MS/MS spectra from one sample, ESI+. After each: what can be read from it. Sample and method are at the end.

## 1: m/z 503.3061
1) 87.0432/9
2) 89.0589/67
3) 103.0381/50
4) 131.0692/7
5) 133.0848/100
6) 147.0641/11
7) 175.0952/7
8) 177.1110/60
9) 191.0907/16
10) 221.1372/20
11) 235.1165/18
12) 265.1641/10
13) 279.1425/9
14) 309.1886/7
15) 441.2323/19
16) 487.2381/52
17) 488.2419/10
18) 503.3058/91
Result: Composition C22H47O12+; not identified further. Estimated probability 0.99. Observed at 165 s.
Fragment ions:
87.0432: C4H7O2+
89.0589: C4H9O2+
103.0381: C4H7O3+
131.0692: C6H11O3+
133.0848: C6H13O3+
147.0641: C6H11O4+
175.0952: C8H15O4+
191.0907: C8H15O5+
221.1372: C10H21O5+
235.1165: C10H19O6+
265.1641: C12H25O6+
309.1886: C14H29O7+ (C8H18O5 lost)
441.2323: C19H37O11+ (C3H10O lost)
503.3058: C22H47O12+ precursor

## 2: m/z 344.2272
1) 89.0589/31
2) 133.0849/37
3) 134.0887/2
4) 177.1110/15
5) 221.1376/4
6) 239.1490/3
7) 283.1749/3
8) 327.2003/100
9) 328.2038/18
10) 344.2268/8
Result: Best structure, with high confidence: heptaethylene glycol, OCCOCCOCCOCCOCCOCCOCCO (C14H30O8, [M+NH4]+). Estimated probability 0.97. Observed at 140 s.
Possible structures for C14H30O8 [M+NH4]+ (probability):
97% heptaethylene glycol, OCCOCCOCCOCCOCCOCCOCCO
3% not listed
Fragment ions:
89.0589: C4H9O2+ (piece *CCOCCO)
133.0849: C6H13O3+ (piece *CCOCCOCCO)
327.2003: C14H31O8+ (NH3 lost)
344.2268: C14H34NO8+ precursor

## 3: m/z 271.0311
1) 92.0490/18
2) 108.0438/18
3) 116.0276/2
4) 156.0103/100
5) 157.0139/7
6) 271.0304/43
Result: Putatively sulfamethizole (C9H10N4O2S2, [M+H]+): Cc1nnc(NS(=O)(=O)c2ccc(N)cc2)s1. Observed at 147 s.
Fragment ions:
92.0490: C6H6N+ (piece *c1ccc(N)cc1)
108.0438: C6H6NO+ (C3H5N3OS2 lost)
116.0276: C3H6N3S+ (C6H5NO2S lost)
156.0103: C6H6NO2S+ (piece *S(=O)(=O)c1ccc(N)cc1)
271.0304: C9H11N4O2S2+ precursor

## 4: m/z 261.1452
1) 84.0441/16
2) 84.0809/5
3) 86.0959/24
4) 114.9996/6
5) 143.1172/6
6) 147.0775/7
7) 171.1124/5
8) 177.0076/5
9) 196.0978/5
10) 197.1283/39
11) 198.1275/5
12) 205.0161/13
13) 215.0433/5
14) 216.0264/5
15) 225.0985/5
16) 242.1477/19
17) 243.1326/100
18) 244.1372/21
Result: Ion C11H21N2O5+, likely [M+H]+ of C11H20N2O5; structure open. Likely class: Carboxylic acids and derivatives. Estimated probability 0.94. Observed at 54 s.
Possible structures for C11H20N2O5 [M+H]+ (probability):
17% Glu-Leu, CC(C)CC(NC(=O)C(N)CCC(=O)O)C(=O)O
14% glutamylisoleucine, CCC(C)C(NC(=O)C(N)CCC(=O)O)C(=O)O
5% gamma-Glutamylleucine, CC(C)CC(NC(=O)CCC(N)C(=O)O)C(=O)O
64% not listed
Fragment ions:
84.0441: C4H6NO+ (C7H15NO4 lost)
84.0809: C5H10N+ (C6H11NO5 lost)
86.0959: C5H12N+ (C6H9NO5 lost)
143.1172: C7H15N2O+ (C4H6O4 lost)
171.1124: C8H15N2O2+ (C3H6O3 lost)
197.1283: C10H17N2O2+ (CH2O2 + H2O lost)
243.1326: C11H19N2O4+ (H2O lost)

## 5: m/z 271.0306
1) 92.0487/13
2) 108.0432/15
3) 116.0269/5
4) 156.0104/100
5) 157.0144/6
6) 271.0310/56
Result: Putatively sulfamethizole (C9H10N4O2S2, [M+H]+): Cc1nnc(NS(=O)(=O)c2ccc(N)cc2)s1. Observed at 147 s.
Fragment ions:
92.0487: C6H6N+ (piece *c1ccc(N)cc1)
108.0432: C6H6NO+ (C3H5N3OS2 lost)
116.0269: C3H6N3S+ (C6H5NO2S lost)
156.0104: C6H6NO2S+ (piece *S(=O)(=O)c1ccc(N)cc1)
271.0310: C9H11N4O2S2+ precursor

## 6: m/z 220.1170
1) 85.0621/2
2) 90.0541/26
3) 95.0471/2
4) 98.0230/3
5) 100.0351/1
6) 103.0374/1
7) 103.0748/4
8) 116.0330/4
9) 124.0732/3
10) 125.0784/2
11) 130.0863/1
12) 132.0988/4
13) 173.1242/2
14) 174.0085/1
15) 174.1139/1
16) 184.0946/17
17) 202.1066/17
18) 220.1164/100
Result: Formula C9H17NO5, ion [M+H]+. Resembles pantothenic acid (C(=O)(NCCC(=O)O)C(O)C(C)(C)CO) but not peak for peak; possibly an isomer. Observed at 50 s.
Fragment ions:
90.0541: C3H8NO2+ (C6H10O3 lost)
98.0230: C4H4NO2+ (C5H14O3 lost)
103.0748: C5H11O2+ (C4H7NO3 lost)
116.0330: C4H6NO3+ (C5H12O2 lost)
184.0946: C9H14NO3+ (2 H2O lost)
202.1066: C9H16NO4+ (H2O lost)
220.1164: C9H18NO5+ precursor

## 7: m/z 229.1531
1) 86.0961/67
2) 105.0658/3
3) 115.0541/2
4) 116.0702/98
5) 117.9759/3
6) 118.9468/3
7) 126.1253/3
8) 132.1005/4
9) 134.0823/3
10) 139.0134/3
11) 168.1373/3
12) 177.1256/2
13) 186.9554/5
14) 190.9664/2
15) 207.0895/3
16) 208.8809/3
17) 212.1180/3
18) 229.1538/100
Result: Ion C11H21N2O3+, likely [M+H]+ of C11H20N2O3; structure open. Estimated probability 0.97. Observed at 94 s.
Possible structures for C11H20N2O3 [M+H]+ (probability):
17% H-Ile-Pro-OH, CCC(C)C(N)C(=O)N1CCCC1C(=O)O
14% Leucylproline, CC(C)CC(N)C(=O)N1CCCC1C(=O)O
69% not listed
Fragment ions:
86.0961: C5H12N+ (C6H9NO3 lost)
116.0702: C5H10NO2+ (C6H11NO lost)
229.1538: C11H21N2O3+ precursor

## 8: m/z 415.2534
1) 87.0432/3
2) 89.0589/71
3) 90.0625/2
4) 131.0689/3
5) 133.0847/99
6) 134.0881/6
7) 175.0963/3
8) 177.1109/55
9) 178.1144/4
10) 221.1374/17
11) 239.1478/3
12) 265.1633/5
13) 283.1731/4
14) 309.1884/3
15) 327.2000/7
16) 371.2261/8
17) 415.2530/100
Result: C18H38O10, seen as [M+H]+. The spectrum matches Nonaethylene glycol, OCCOCCOCCOCCOCCOCCOCCOCCOCCO (MSI level 2). Observed at 155 s.
Fragment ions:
87.0432: C4H7O2+
89.0589: C4H9O2+ (piece *CCOCCO)
131.0689: C6H11O3+
133.0847: C6H13O3+ (piece *CCOCCOCCO)
175.0963: C8H15O4+
221.1374: C10H21O5+ (piece *CCOCCOCCOCCOCCO)
239.1478: C10H23O6+ (piece *OCCOCCOCCOCCOCCO)
265.1633: C12H25O6+ (piece *CCOCCOCCOCCOCCOCCO)
283.1731: C12H27O7+ (piece *OCCOCCOCCOCCOCCOCCO)
309.1884: C14H29O7+ (piece *CCOCCOCCOCCOCCOCCOCCO)
327.2000: C14H31O8+ (piece *OCCOCCOCCOCCOCCOCCOCCO)
371.2261: C16H35O9+ (C2H4O lost)
415.2530: C18H39O10+ precursor

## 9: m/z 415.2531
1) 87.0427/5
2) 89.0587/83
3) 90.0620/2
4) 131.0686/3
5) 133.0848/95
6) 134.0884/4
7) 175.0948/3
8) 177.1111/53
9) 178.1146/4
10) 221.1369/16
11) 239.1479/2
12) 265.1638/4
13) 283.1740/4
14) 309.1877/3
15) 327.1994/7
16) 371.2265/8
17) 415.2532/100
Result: C18H38O10, seen as [M+H]+. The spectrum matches Nonaethylene glycol, OCCOCCOCCOCCOCCOCCOCCOCCOCCO (MSI level 2). Observed at 155 s.
Fragment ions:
87.0427: C4H7O2+
89.0587: C4H9O2+ (piece *CCOCCO)
131.0686: C6H11O3+
133.0848: C6H13O3+ (piece *CCOCCOCCO)
175.0948: C8H15O4+
221.1369: C10H21O5+ (piece *CCOCCOCCOCCOCCO)
239.1479: C10H23O6+ (piece *OCCOCCOCCOCCOCCO)
265.1638: C12H25O6+ (piece *CCOCCOCCOCCOCCOCCO)
283.1740: C12H27O7+ (piece *OCCOCCOCCOCCOCCOCCO)
309.1877: C14H29O7+ (piece *CCOCCOCCOCCOCCOCCOCCO)
327.1994: C14H31O8+ (piece *OCCOCCOCCOCCOCCOCCOCCO)
371.2265: C16H35O9+ (C2H4O lost)
415.2532: C18H39O10+ precursor

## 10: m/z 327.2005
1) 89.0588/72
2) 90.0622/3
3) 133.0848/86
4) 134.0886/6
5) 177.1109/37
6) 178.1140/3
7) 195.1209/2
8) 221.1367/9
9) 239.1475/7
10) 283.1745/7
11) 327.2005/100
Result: Composition C14H31O8+; not identified further. Estimated probability 1.00. Observed at 139 s.
Fragment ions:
89.0588: C4H9O2+
133.0848: C6H13O3+ (C8H18O5 lost)
221.1367: C10H21O5+ (C4H10O3 lost)
239.1475: C10H23O6+ (C4H8O2 lost)
283.1745: C12H27O7+ (C2H4O lost)
327.2005: C14H31O8+ precursor

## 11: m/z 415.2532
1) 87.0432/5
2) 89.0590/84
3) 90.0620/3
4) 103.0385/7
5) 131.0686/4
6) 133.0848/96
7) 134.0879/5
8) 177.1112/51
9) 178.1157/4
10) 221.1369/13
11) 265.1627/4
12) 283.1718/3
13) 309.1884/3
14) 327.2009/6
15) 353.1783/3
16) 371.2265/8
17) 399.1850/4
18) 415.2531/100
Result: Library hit: Nonaethylene glycol; C18H38O10; [M+H]+; O(CCOCCOCCO)CCOCCOCCOCCOCCOCCO. Observed at 154 s.
Fragment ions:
87.0432: C4H7O2+
89.0590: C4H9O2+ (piece *CCOCCO)
131.0686: C6H11O3+
133.0848: C6H13O3+ (piece *CCOCCOCCO)
221.1369: C10H21O5+ (piece *CCOCCOCCOCCOCCO)
265.1627: C12H25O6+ (piece *CCOCCOCCOCCOCCOCCO)
283.1718: C12H27O7+ (piece *OCCOCCOCCOCCOCCOCCO)
309.1884: C14H29O7+ (piece *CCOCCOCCOCCOCCOCCOCCO)
327.2009: C14H31O8+ (piece *OCCOCCOCCOCCOCCOCCOCCO)
371.2265: C16H35O9+ (C2H4O lost)
415.2531: C18H39O10+ precursor

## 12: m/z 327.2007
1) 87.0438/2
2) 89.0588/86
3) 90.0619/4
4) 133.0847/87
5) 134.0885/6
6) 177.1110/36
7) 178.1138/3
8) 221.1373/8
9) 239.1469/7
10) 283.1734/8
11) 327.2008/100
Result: Composition C14H31O8+; not identified further. Likely class: Organooxygen compounds. Estimated probability 1.00. Observed at 139 s.
Fragment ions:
89.0588: C4H9O2+
133.0847: C6H13O3+ (C8H18O5 lost)
221.1373: C10H21O5+ (C4H10O3 lost)
239.1469: C10H23O6+ (C4H8O2 lost)
283.1734: C12H27O7+ (C2H4O lost)
327.2008: C14H31O8+ precursor

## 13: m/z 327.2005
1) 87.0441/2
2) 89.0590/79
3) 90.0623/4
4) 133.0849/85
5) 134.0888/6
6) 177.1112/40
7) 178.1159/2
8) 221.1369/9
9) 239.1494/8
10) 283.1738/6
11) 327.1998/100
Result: Composition C14H31O8+; not identified further. Likely class: Organooxygen compounds. Estimated probability 1.00. Observed at 140 s.
Fragment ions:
89.0590: C4H9O2+
133.0849: C6H13O3+ (C8H18O5 lost)
221.1369: C10H21O5+ (C4H10O3 lost)
283.1738: C12H27O7+ (C2H4O lost)
327.1998: C14H31O8+ precursor

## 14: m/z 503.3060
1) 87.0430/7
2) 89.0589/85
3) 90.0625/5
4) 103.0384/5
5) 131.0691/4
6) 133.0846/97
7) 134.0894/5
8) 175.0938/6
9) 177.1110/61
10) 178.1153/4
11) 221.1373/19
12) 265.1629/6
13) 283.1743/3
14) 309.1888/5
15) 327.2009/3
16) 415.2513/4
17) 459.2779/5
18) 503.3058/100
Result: [M+H]+ of undecaethylene glycol (C22H46O12); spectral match. OCCOCCOCCOCCOCCOCCOCCOCCOCCOCCOCCO. Observed at 168 s.
Fragment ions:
87.0430: C4H7O2+
89.0589: C4H9O2+ (piece *CCOCCO)
131.0691: C6H11O3+
133.0846: C6H13O3+ (piece *CCOCCOCCO)
221.1373: C10H21O5+ (piece *CCOCCOCCOCCOCCO)
265.1629: C12H25O6+ (piece *CCOCCOCCOCCOCCOCCO)
283.1743: C12H27O7+ (piece *OCCOCCOCCOCCOCCOCCO)
327.2009: C14H31O8+ (piece *OCCOCCOCCOCCOCCOCCOCCO)
503.3058: C22H47O12+ precursor

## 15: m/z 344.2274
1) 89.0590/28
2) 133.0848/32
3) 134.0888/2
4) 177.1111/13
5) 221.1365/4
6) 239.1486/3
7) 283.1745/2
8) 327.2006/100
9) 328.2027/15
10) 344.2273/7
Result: Best structure, with high confidence: heptaethylene glycol, OCCOCCOCCOCCOCCOCCOCCO (C14H30O8, [M+NH4]+). Estimated probability 0.97. Observed at 139 s.
Possible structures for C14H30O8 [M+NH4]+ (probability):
97% heptaethylene glycol, OCCOCCOCCOCCOCCOCCOCCO
3% not listed
Fragment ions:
89.0590: C4H9O2+ (piece *CCOCCO)
133.0848: C6H13O3+ (piece *CCOCCOCCO)
327.2006: C14H31O8+ (NH3 lost)
344.2273: C14H34NO8+ precursor

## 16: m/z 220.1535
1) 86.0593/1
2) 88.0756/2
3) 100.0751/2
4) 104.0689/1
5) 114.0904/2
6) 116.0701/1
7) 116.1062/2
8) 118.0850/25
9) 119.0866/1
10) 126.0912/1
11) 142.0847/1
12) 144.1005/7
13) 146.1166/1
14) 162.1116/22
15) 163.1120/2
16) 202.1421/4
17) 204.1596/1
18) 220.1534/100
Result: Composition C10H22NO4+; not identified further. Estimated probability 0.92. Observed at 39 s.
Fragment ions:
88.0756: C4H10NO+ (C6H12O3 lost)
100.0751: C5H10NO+ (C5H12O3 lost)
114.0904: C6H12NO+ (C4H10O3 lost)
116.1062: C6H14NO+ (C4H8O3 lost)
118.0850: C5H12NO2+ (C5H10O2 lost)
126.0912: C7H12NO+ (C3H10O3 lost)
144.1005: C7H14NO2+ (C3H8O2 lost)
162.1116: C7H16NO3+ (C3H6O lost)
202.1421: C10H20NO3+ (H2O lost)
220.1534: C10H22NO4+ precursor

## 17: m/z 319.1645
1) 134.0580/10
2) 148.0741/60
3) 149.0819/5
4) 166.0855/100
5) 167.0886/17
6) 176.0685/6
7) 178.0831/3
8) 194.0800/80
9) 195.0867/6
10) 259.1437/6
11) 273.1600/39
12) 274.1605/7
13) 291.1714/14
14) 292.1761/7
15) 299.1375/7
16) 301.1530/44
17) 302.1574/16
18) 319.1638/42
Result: Ion C17H23N2O4+, likely [M+H]+ of C17H22N2O4; structure open. Estimated probability 0.95. Observed at 199 s.
Fragment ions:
148.0741: C9H10NO+ (C8H13NO3 lost)
166.0855: C9H12NO2+ (C8H11NO2 lost)
176.0685: C10H10NO2+ (C7H13NO2 lost)
194.0800: C10H12NO3+ (C7H11NO lost)
259.1437: C15H19N2O2+ (C2H4O2 lost)
301.1530: C17H21N2O3+ (H2O lost)
319.1638: C17H23N2O4+ precursor

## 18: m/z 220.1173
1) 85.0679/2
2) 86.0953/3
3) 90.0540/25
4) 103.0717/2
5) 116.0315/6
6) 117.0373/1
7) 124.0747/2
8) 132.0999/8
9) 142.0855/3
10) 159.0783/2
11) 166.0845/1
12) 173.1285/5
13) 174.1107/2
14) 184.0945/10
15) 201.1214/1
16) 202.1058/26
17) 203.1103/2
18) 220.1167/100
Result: C9H17NO5, [M+H]+: pantothenic acid or an isomer (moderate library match). O=C(NCCC(=O)O)C(O)C(C)(C)CO. Observed at 49 s.
Fragment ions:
90.0540: C3H8NO2+ (C6H10O3 lost)
124.0747: C7H10NO+ (C2H8O4 lost)
142.0855: C7H12NO2+ (C2H6O3 lost)
166.0845: C9H12NO2+ (3 H2O lost)
174.1107: C8H16NO3+ (CH2O2 lost)
184.0945: C9H14NO3+ (2 H2O lost)
202.1058: C9H16NO4+ (H2O lost)
220.1167: C9H18NO5+ precursor

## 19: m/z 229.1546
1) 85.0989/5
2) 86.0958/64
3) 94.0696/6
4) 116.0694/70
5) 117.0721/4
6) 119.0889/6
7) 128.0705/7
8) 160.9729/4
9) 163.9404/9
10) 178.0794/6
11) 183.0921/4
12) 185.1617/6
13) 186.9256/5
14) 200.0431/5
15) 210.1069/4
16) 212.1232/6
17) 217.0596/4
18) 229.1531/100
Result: Ion C11H21N2O3+, likely [M+H]+ of C11H20N2O3; structure open. Estimated probability 0.95. Observed at 90 s.
Possible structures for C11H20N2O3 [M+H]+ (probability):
25% H-Ile-Pro-OH, CCC(C)C(N)C(=O)N1CCCC1C(=O)O
10% Leucylproline, CC(C)CC(N)C(=O)N1CCCC1C(=O)O
65% not listed
Fragment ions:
86.0958: C5H12N+ (C6H9NO3 lost)
116.0694: C5H10NO2+ (C6H11NO lost)
128.0705: C6H10NO2+ (C5H11NO lost)
229.1531: C11H21N2O3+ precursor

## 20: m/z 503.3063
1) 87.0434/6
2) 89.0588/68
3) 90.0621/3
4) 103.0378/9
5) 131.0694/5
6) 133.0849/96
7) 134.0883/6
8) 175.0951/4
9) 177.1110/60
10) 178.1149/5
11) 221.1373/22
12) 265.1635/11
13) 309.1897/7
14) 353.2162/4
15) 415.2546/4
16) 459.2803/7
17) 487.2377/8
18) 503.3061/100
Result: [M+H]+ of C22H46O12. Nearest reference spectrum undecaethylene glycol, O(CCO)CCOCCOCCOCCOCCOCCOCCOCCOCCOCCO; the fit is partial, so an isomer is as likely. Observed at 166 s.
Fragment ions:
87.0434: C4H7O2+
89.0588: C4H9O2+
131.0694: C6H11O3+
133.0849: C6H13O3+
175.0951: C8H15O4+
221.1373: C10H21O5+
265.1635: C12H25O6+
503.3061: C22H47O12+ precursor

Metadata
Species: Homo sapiens
Instrument: maXis
Study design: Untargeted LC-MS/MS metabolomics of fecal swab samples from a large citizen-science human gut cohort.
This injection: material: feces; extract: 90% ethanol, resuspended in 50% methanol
Title: AmericanGut3K dataset
Tags: Fecal
MassIVE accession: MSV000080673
